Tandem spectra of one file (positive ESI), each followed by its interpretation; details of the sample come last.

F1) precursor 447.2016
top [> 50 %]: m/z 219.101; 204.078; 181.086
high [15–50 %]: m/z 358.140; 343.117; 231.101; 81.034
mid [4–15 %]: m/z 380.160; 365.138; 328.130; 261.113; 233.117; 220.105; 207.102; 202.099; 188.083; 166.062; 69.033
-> [M+H]+ of C24H30O8. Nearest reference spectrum epiyangambin, COc1cc(C2OCC3C(c4cc(OC)c(OC)c(OC)c4)OCC23)cc(OC)c1OC; the fit is partial, so an isomer is as likely. Belongs to Lignans, neolignans and related compounds / Furanoid lignans. Retention time: 10.3 min.
Annotated peaks: 81.034 C5H5O+; 181.086 C10H13O3+; 207.102 C12H15O3+; 219.101 C13H15O3+; 231.101 C14H15O3+; 233.117 C14H17O3+; 261.113 C15H17O4+; 343.117 C19H19O6+; 365.138 C22H21O5+

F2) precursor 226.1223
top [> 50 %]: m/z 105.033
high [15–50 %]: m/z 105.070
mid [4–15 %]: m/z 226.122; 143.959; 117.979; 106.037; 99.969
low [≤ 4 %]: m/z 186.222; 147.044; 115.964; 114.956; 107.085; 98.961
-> The ion is C15H16NO+. Class: Benzene and substituted derivatives. Retention time: 10.3 min.
Annotated peaks: 105.033 C7H5O+; 105.070 C8H9+; 226.122 C15H16NO+ precursor

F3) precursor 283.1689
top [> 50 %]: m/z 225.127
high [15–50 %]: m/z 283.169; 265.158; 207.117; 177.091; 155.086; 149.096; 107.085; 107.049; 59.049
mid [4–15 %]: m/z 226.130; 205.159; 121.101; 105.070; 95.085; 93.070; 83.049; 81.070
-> The ion is C19H23O2+. Retention time: 10.3 min.
Annotated peaks: 59.049 C3H7O+; 81.070 C6H9+; 83.049 C5H7O+; 93.070 C7H9+; 95.085 C7H11+; 105.070 C8H9+; 107.049 C7H7O+; 107.085 C8H11+; 121.101 C9H13+; 149.096 C10H13O+; 155.086 C12H11+; 177.091 C11H13O2+; 207.117 C16H15+; 225.127 C16H17O+; 265.158 C19H21O+; 283.169 C19H23O2+ precursor

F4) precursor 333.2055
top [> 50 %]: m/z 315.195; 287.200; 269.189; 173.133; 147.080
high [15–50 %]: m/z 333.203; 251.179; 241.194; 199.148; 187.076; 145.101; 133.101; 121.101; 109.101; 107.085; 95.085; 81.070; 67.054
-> The ion is C20H29O4+. Retention time: 10.3 min.
Annotated peaks: 67.054 C5H7+; 81.070 C6H9+; 95.085 C7H11+; 107.085 C8H11+; 109.101 C8H13+; 121.101 C9H13+; 133.101 C10H13+; 145.101 C11H13+; 147.080 C10H11O+; 173.133 C13H17+; 187.076 C12H11O2+; 199.148 C15H19+; 241.194 C18H25+; 251.179 C19H23+; 269.189 C19H25O+; 287.200 C19H27O2+; 315.195 C20H27O3+; 333.203 C20H29O4+ precursor

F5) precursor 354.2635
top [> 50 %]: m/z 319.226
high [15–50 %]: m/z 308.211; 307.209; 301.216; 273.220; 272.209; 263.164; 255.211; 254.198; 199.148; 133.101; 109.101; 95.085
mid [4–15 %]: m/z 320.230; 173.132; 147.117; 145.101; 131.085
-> C20H36NO4+; most likely C20H32O4 as [M+NH4]+. No structure assigned. Retention time: 10.3 min.
Annotated peaks: 95.085 C7H11+; 109.101 C8H13+; 131.085 C10H11+; 133.101 C10H13+; 145.101 C11H13+; 147.117 C11H15+; 173.132 C13H17+; 255.211 C19H27+; 273.220 C19H29O+; 301.216 C20H29O2+; 319.226 C20H31O3+

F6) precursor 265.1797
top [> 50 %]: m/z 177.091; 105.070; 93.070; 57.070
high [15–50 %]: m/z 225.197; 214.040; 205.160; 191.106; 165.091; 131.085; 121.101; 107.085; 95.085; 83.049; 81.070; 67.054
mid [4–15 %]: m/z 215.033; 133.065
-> The ion is C16H25O3+. Class: Prenol lipids. Retention time: 10.4 min.
Annotated peaks: 57.070 C4H9+; 67.054 C5H7+; 81.070 C6H9+; 83.049 C5H7O+; 93.070 C7H9+; 95.085 C7H11+; 105.070 C8H9+; 107.085 C8H11+; 121.101 C9H13+; 131.085 C10H11+; 133.065 C9H9O+; 165.091 C10H13O2+; 177.091 C11H13O2+; 191.106 C12H15O2+; 205.160 C14H21O+

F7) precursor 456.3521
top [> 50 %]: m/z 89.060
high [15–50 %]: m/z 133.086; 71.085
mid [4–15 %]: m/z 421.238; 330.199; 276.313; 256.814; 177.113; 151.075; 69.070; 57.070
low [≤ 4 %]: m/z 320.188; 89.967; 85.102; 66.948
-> C22H50NO8+; most likely C22H46O8 as [M+NH4]+. No structure assigned. Class: Organooxygen compounds. Retention time: 10.4 min.
Structure candidates for C22H46O8 [M+NH4]+, most likely first: CCCCCCCCOCCOCCOCCOCCOCCOCCOCCO: 0.40; CCCCC(CC)COCCOCCOCCOCCOCCOCCOCCO: 0.04; something else: 0.56
Annotated peaks: 57.070 C4H9+; 69.070 C5H9+; 71.085 C5H11+; 89.060 C4H9O2+; 133.086 C6H13O3+; 151.075 C9H11O2+; 177.113 C8H17O4+

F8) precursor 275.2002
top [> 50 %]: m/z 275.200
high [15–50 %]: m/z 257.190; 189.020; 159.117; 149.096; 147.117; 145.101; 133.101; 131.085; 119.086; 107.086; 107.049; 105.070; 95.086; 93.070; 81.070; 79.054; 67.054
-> The ion is C18H27O2+. Class: Fatty Acyls. Retention time: 10.4 min.
Annotated peaks: 67.054 C5H7+; 79.054 C6H7+; 81.070 C6H9+; 93.070 C7H9+; 95.086 C7H11+; 105.070 C8H9+; 107.049 C7H7O+; 107.086 C8H11+; 119.086 C9H11+; 131.085 C10H11+; 133.101 C10H13+; 145.101 C11H13+; 147.117 C11H15+; 149.096 C10H13O+; 159.117 C12H15+; 257.190 C18H25O+; 275.200 C18H27O2+ precursor

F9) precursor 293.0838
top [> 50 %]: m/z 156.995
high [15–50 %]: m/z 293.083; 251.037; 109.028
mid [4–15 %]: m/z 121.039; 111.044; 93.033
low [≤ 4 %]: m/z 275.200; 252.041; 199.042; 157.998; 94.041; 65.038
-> C15H16O4S, seen as [M+H]+; assigned to 4-((4-Isopropoxyphenyl)sulfonyl)phenol, CC(C)Oc1ccc(S(=O)(=O)c2ccc(O)cc2)cc1. Class: Benzene and substituted derivatives. Retention time: 10.4 min.
Structure candidates for C15H16O4S [M+H]+, most likely first: 4-((4-Isopropoxyphenyl)sulfonyl)phenol, CC(C)Oc1ccc(S(=O)(=O)c2ccc(O)cc2)cc1: 0.90; something else: 0.10
Annotated peaks: 93.033 C6H5O+; 109.028 C6H5O2+; 111.044 C6H7O2+; 156.995 C6H5O3S+; 251.037 C12H11O4S+; 293.083 C15H17O4S+ precursor

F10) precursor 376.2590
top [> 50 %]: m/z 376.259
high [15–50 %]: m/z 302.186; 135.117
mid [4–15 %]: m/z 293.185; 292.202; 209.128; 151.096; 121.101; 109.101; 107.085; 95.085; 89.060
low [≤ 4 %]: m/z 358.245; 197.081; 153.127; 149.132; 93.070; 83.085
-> C21H34N3O3+; most likely C21H33N3O3 as [M+H]+. No structure assigned. Retention time: 10.4 min.
Structure candidates for C21H33N3O3 [M+H]+, most likely first: CC(C)(C)C(=O)Nc1cc(NC(=O)C(C)(C)C)cc(NC(=O)C(C)(C)C)c1: 0.39; N-[3,5-bis(2-methylbutanoylamino)phenyl]-2-methylbutanamide, CCC(C)C(=O)Nc1cc(NC(=O)C(C)CC)cc(NC(=O)C(C)CC)c1: 0.05; something else: 0.56
Annotated peaks: 83.085 C6H11+; 93.070 C7H9+; 95.085 C7H11+; 107.085 C8H11+; 109.101 C8H13+; 121.101 C9H13+; 135.117 C10H15+; 149.132 C11H17+; 153.127 C10H17O+; 209.128 C11H17N2O2+; 292.202 C16H26N3O2+; 293.185 C16H25N2O3+; 302.186 C17H24N3O2+; 358.245 C21H32N3O2+; 376.259 C21H34N3O3+ precursor

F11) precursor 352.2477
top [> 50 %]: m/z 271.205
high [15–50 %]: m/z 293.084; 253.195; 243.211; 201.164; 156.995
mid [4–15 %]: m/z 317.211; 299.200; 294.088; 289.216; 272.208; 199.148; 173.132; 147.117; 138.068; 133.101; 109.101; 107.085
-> C20H34NO4+; most likely C20H30O4 as [M+NH4]+. No structure assigned. Retention time: 10.4 min.
Structure candidates for C20H30O4 [M+NH4]+, most likely first: CC12CCC3(C1)C(=O)CC1C(C)(C(=O)O)CCCC1(C)C3C(O)C2: 0.06; CC12CCOC1C1C(=O)CC3C(C)(C(=O)O)CCCC3(C)C1CC2: 0.05; something else: 0.89
Annotated peaks: 107.085 C8H11+; 109.101 C8H13+; 133.101 C10H13+; 147.117 C11H15+; 173.132 C13H17+; 201.164 C15H21+; 243.211 C18H27+; 253.195 C19H25+; 271.205 C19H27O+; 289.216 C19H29O2+; 299.200 C20H27O2+; 317.211 C20H29O3+

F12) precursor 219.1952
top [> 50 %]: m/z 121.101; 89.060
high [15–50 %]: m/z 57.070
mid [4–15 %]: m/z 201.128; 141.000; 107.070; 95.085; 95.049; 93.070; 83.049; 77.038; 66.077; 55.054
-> C12H27O3+; most likely C12H26O3 as [M+H]+. No structure assigned. Retention time: 10.4 min.
Structure candidates for C12H26O3 [M+H]+, most likely first: 8,8-Dimethoxy-2,6-dimethyl-2-octanol, COC(CC(C)CCCC(C)(C)O)OC: 0.20; something else: 0.80
Annotated peaks: 55.054 C4H7+; 57.070 C4H9+; 83.049 C5H7O+; 93.070 C7H9+; 95.085 C7H11+; 107.070 C4H11O3+; 121.101 C9H13+

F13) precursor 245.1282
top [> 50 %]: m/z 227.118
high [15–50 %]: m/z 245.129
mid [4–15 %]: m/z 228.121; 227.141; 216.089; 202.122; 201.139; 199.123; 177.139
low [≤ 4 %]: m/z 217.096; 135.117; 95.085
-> The ion is C14H17N2O2+. Retention time: 10.5 min.
Annotated peaks: 199.123 C13H15N2+; 201.139 C13H17N2+; 202.122 C13H16NO+; 227.118 C14H15N2O+; 245.129 C14H17N2O2+ precursor

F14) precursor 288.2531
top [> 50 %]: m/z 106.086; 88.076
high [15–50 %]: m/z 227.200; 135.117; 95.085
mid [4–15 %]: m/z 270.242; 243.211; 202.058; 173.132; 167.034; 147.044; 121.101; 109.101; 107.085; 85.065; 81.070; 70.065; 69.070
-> Level 3: C16H33NO3 | [M+H]+ | Lauryl diethanolamide or isomer | CCCCCCCCCCCC(=O)N(CCO)CCO Branching and double-bond position are not determined by this spectrum. Compound class: Lipids and lipid-like molecules > Fatty Acyls. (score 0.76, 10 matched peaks). Retention time: 10.5 min.
Annotated peaks: 70.065 C4H8N+; 81.070 C6H9+; 88.076 C4H10NO+; 95.085 C7H11+; 106.086 C4H12NO2+; 109.101 C8H13+; 227.200 C14H27O2+; 270.242 C16H32NO2+

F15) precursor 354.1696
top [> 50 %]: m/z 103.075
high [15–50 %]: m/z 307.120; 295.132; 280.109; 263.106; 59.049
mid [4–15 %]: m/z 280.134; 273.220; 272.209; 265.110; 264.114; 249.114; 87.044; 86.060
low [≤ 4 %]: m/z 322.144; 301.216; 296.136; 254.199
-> The ion is C21H24NO4+. Class: Aporphines. Retention time: 10.5 min.
Annotated peaks: 59.049 C3H7O+; 86.060 C4H8NO+; 87.044 C4H7O2+; 103.075 C5H11O2+; 263.106 C18H15O2+; 280.134 C18H18NO2+; 295.132 C19H19O3+

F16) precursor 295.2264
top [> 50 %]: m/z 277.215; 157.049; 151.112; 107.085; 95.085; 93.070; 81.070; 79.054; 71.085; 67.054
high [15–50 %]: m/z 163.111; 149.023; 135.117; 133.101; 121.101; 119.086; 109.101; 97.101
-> The ion is C18H31O3+. Class: Fatty Acyls. Retention time: 10.5 min.
Annotated peaks: 67.054 C5H7+; 71.085 C5H11+; 79.054 C6H7+; 81.070 C6H9+; 93.070 C7H9+; 95.085 C7H11+; 97.101 C7H13+; 107.085 C8H11+; 109.101 C8H13+; 119.086 C9H11+; 121.101 C9H13+; 133.101 C10H13+; 135.117 C10H15+; 151.112 C10H15O+; 163.111 C11H15O+; 277.215 C18H29O2+

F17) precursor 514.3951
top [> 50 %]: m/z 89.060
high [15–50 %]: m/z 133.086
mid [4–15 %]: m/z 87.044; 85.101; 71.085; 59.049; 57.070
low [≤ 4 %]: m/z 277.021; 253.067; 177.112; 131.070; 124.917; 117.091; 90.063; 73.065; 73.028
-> C25H56NO9+; most likely C25H52O9 as [M+NH4]+. No structure assigned. Class: Organooxygen compounds. Retention time: 10.6 min.
Structure candidates for C25H52O9 [M+NH4]+, most likely first: CCCCCCCCCOCCOCCOCCOCCOCCOCCOCCOCCO: 0.46; CC(C)CCCCCCOCCOCCOCCOCCOCCOCCOCCOCCO (in silico): 0.03; something else: 0.51
Annotated peaks: 57.070 C4H9+; 59.049 C3H7O+; 71.085 C5H11+; 85.101 C6H13+; 87.044 C4H7O2+; 89.060 C4H9O2+; 133.086 C6H13O3+

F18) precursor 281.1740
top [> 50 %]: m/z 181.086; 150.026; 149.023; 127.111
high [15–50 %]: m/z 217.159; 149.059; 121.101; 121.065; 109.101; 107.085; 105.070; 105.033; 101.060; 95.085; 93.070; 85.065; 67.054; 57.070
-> C16H25O4+; most likely C16H24O4 as [M+H]+. No structure assigned. Retention time: 10.6 min.
Annotated peaks: 57.070 C4H9+; 67.054 C5H7+; 85.065 C5H9O+; 93.070 C7H9+; 95.085 C7H11+; 101.060 C5H9O2+; 105.033 C7H5O+; 105.070 C8H9+; 107.085 C8H11+; 109.101 C8H13+; 121.065 C8H9O+; 121.101 C9H13+; 127.111 C8H15O+; 149.023 C8H5O3+; 149.059 C9H9O2+; 181.086 C10H13O3+; 217.159 C15H21O+

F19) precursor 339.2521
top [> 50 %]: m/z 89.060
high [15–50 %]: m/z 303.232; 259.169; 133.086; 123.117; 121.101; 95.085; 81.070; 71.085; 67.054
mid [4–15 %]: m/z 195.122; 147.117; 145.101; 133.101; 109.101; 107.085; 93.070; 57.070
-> C20H35O4+; most likely C20H34O4 as [M+H]+. No structure assigned. Retention time: 10.6 min.
Annotated peaks: 57.070 C4H9+; 67.054 C5H7+; 71.085 C5H11+; 81.070 C6H9+; 93.070 C7H9+; 95.085 C7H11+; 107.085 C8H11+; 109.101 C8H13+; 121.101 C9H13+; 123.117 C9H15+; 133.101 C10H13+; 145.101 C11H13+; 147.117 C11H15+; 259.169 C17H23O2+; 303.232 C20H31O2+

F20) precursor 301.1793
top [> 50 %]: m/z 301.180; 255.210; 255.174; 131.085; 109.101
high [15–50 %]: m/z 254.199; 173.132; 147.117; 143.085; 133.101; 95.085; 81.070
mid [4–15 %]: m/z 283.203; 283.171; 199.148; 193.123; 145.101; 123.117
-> C19H25O3+; most likely C19H24O3 as [M+H]+. No structure assigned. Class: Prenol lipids. Retention time: 10.6 min.
Structure candidates for C19H24O3 [M+H]+, most likely first: Angustanoic acid G, CC(=O)c1ccc2c(c1)CCC1C(C)(C(=O)O)CCCC21C: 0.49; something else: 0.51
Annotated peaks: 81.070 C6H9+; 95.085 C7H11+; 109.101 C8H13+; 123.117 C9H15+; 131.085 C10H11+; 133.101 C10H13+; 143.085 C11H11+; 145.101 C11H13+; 147.117 C11H15+; 173.132 C13H17+; 193.123 C12H17O2+; 199.148 C15H19+; 255.174 C18H23O+; 283.171 C19H23O2+; 301.180 C19H25O3+ precursor

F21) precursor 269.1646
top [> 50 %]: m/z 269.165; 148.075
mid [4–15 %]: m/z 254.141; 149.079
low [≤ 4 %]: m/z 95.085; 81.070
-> C17H20N2O, seen as [M+H]+; assigned to Michler`s ketone, CN(C)c1ccc(C(=O)c2ccc(N(C)C)cc2)cc1. Class: Benzene and substituted derivatives. Retention time: 10.6 min.
Structure candidates for C17H20N2O [M+H]+, most likely first: Michler`s ketone, CN(C)c1ccc(C(=O)c2ccc(N(C)C)cc2)cc1: 0.97; something else: 0.03
Annotated peaks: 148.075 C9H10NO+; 269.165 C17H21N2O+ precursor

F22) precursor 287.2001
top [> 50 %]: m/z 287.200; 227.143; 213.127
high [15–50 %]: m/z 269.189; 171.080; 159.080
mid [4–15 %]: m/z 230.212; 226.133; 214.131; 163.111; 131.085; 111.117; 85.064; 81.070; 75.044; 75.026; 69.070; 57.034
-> The ion is C19H27O2+. Class: Prenol lipids. Retention time: 10.7 min.
Annotated peaks: 57.034 C3H5O+; 69.070 C5H9+; 75.044 C3H7O2+; 81.070 C6H9+; 85.064 C5H9O+; 111.117 C8H15+; 131.085 C10H11+; 159.080 C11H11O+; 163.111 C11H15O+; 171.080 C12H11O+; 213.127 C15H17O+; 227.143 C16H19O+; 269.189 C19H25O+; 287.200 C19H27O2+ precursor

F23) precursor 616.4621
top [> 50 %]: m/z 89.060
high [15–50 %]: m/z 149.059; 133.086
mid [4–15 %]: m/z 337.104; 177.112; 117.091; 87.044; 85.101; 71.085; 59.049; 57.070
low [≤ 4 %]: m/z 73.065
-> C30H66NO11+; most likely C30H62O11 as [M+NH4]+. No structure assigned. Class: Organooxygen compounds. Retention time: 10.7 min.
Structure candidates for C30H62O11 [M+NH4]+, most likely first: CCCCCCCCCCOCCOCCOCCOCCOCCOCCOCCOCCOCCOCCO: 0.46; something else: 0.54
Annotated peaks: 57.070 C4H9+; 59.049 C3H7O+; 71.085 C5H11+; 85.101 C6H13+; 87.044 C4H7O2+; 89.060 C4H9O2+; 117.091 C6H13O2+; 133.086 C6H13O3+; 149.059 C9H9O2+; 177.112 C8H17O4+

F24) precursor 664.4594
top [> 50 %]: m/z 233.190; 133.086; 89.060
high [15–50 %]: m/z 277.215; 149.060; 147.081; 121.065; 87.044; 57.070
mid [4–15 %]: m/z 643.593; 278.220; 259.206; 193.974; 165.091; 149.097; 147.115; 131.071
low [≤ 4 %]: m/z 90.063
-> C34H66NO11+; most likely C34H62O11 as [M+NH4]+. No structure assigned. Retention time: 10.7 min.
Structure candidates for C34H62O11 [M+NH4]+, most likely first: Oxtoxynol-10, CC(C)(C)CC(C)(C)c1ccc(OCCOCCOCCOCCOCCOCCOCCOCCOCCOCCO)cc1: 0.48; CCCCCCCCc1ccc(OCCOCCOCCOCCOCCOCCOCCOCCOCCOCCO)cc1: 0.10; something else: 0.42
Annotated peaks: 57.070 C4H9+; 87.044 C4H7O2+; 89.060 C4H9O2+; 121.065 C8H9O+; 131.071 C6H11O3+; 133.086 C6H13O3+; 147.081 C10H11O+; 147.115 C11H15+; 149.060 C9H9O2+; 149.097 C10H13O+; 165.091 C10H13O2+; 233.190 C16H25O+; 259.206 C18H27O+; 277.215 C18H29O2+

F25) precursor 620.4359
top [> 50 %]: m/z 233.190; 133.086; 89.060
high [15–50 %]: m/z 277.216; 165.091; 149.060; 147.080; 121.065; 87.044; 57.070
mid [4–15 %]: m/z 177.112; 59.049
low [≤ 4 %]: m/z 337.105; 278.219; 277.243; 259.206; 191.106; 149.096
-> Level 3: related to the [M+NH4]+ ion of Nonoxynol-9, CCCCCCCCCc1ccc(OCCOCCOCCOCCOCCOCCOCCOCCOCCO)cc1, with -CH2 (-14.0157 Da). Likely C32H58O10, observed as [M+NH4]+. Treat the relationship as a lead only. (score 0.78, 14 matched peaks). Retention time: 10.8 min.
Annotated peaks: 57.070 C4H9+; 87.044 C4H7O2+; 89.060 C4H9O2+; 121.065 C8H9O+; 133.086 C6H13O3+; 147.080 C10H11O+; 149.096 C10H13O+; 165.091 C10H13O2+; 177.112 C8H17O4+; 191.106 C12H15O2+; 233.190 C16H25O+; 259.206 C18H27O+; 277.216 C18H29O2+

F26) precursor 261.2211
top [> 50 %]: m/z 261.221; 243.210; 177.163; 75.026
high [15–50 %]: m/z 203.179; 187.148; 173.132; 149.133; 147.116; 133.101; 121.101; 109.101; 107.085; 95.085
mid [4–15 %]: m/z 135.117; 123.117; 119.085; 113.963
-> The ion is C18H29O+. Retention time: 10.8 min.
Annotated peaks: 95.085 C7H11+; 107.085 C8H11+; 109.101 C8H13+; 119.085 C9H11+; 121.101 C9H13+; 123.117 C9H15+; 133.101 C10H13+; 135.117 C10H15+; 147.116 C11H15+; 149.133 C11H17+; 173.132 C13H17+; 177.163 C13H21+; 187.148 C14H19+; 203.179 C15H23+; 243.210 C18H27+; 261.221 C18H29O+ precursor

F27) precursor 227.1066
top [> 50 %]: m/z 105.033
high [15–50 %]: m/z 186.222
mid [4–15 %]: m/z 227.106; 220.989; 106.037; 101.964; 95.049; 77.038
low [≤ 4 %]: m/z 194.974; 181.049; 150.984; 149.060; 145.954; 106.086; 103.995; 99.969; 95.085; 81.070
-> C15H15O2+; most likely C15H14O2 as [M+H]+. No structure assigned. Retention time: 10.8 min.
Annotated peaks: 77.038 C6H5+; 95.049 C6H7O+; 105.033 C7H5O+; 227.106 C15H15O2+ precursor

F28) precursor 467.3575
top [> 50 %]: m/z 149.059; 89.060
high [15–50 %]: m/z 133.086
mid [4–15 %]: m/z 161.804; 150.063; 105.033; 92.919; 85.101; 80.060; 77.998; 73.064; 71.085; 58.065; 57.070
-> The ion is C24H51O8+. This ion alone may not settle the call. Retention time: 10.8 min.
Annotated peaks: 57.070 C4H9+; 71.085 C5H11+; 73.064 C4H9O+; 85.101 C6H13+; 89.060 C4H9O2+; 105.033 C7H5O+; 133.086 C6H13O3+; 149.059 C9H9O2+

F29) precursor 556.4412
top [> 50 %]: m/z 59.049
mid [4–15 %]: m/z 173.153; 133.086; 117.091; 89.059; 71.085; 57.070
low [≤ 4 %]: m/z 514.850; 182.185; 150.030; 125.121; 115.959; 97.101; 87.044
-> C28H62NO9+; most likely C28H58O9 as [M+NH4]+. No structure assigned. Class: Organooxygen compounds. Retention time: 10.9 min.
Structure candidates for C28H58O9 [M+NH4]+, most likely first: CCCCOCC(C)OCC(C)OCC(C)OCC(C)OCC(C)OCC(C)OCC(C)OCC(C)O: 0.49; CCCCOC(C)COC(C)COC(C)COC(C)COC(C)COC(C)COC(C)COC(C)CO: 0.08; something else: 0.43
Annotated peaks: 57.070 C4H9+; 59.049 C3H7O+; 71.085 C5H11+; 89.059 C4H9O2+; 117.091 C6H13O2+; 133.086 C6H13O3+; 173.153 C10H21O2+

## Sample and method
The study covers: Bacteria, Fungi
Mass spectrometer: Q Exactive Plus
Study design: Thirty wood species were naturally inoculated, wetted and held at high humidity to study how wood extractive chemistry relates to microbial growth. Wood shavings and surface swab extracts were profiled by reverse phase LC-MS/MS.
Extract: 50% methanol soak
Material: wood shavings extract
Method: reverse phase LC-MS/MS, Q Exactive Plus
Project: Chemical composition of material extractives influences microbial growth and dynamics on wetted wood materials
Tags: metabolomics, built environment, wood
MassIVE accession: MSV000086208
